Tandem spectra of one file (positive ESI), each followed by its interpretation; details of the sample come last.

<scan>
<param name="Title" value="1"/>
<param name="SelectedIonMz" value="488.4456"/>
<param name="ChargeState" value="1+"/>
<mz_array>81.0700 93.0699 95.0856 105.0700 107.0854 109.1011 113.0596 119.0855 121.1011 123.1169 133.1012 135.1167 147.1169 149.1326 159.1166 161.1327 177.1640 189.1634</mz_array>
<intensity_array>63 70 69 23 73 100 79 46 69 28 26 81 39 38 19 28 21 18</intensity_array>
<assignment>"C6H9+" "C7H9+" "C7H11+" "C8H9+" "C8H11+" "C8H13+" "C6H9O2+" "C9H11+" "C9H13+" "C9H15+" "C10H13+" "C10H15+" "C11H15+" "C11H17+" "C12H15+" "C12H17+" "C13H21+" "C14H21+"</assignment>
</scan>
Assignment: C32H58NO2+; most likely C32H54O2 as [M+NH4]+. No structure assigned. RT 7.3 min.

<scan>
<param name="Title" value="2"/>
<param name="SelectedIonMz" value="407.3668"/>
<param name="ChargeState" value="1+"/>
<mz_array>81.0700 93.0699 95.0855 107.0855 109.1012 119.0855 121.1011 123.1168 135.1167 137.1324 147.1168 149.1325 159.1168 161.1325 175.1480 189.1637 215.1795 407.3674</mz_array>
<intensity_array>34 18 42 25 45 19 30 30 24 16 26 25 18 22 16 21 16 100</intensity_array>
<assignment>"C6H9+" "C7H9+" "C7H11+" "C8H11+" "C8H13+" "C9H11+" "C9H13+" "C9H15+" "C10H15+" "C10H17+" "C11H15+" "C11H17+" "C12H15+" "C12H17+" "C13H19+" "C14H21+" "C16H23+" "precursor"</assignment>
</scan>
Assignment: Ion formula C30H47+; adduct and structure open. RT 7.3 min.

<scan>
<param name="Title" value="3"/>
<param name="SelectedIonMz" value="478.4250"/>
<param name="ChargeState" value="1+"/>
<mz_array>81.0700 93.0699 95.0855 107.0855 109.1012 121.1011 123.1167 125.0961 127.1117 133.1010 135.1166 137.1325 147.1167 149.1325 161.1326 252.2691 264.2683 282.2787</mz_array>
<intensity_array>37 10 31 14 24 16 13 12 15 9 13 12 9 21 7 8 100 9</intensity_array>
<assignment>"C6H9+" "C7H9+" "C7H11+" "C8H11+" "C8H13+" "C9H13+" "C9H15+" "C8H13O+" "C8H15O+" "C10H13+" "C10H15+" "C10H17+" "C11H15+" "C11H17+" "C12H17+" "C17H34N+" "C18H34N+" "C18H36NO+"</assignment>
</scan>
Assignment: Cer 18:1;O2/12:2, C30H55NO3, [M+H]+; ceramide by its class-specific fragments. RT 7.3 min.

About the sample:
Species: Homo sapiens
Instrument: Q Exactive
Sample metadata: extract: methanol-water (1:1); material: tooth powder; method: C18 reverse phase, ESI positive, Q Exactive; clinical group: no disease reported
Project: phase2 1000 teeth
Keywords: Teeth, Stains
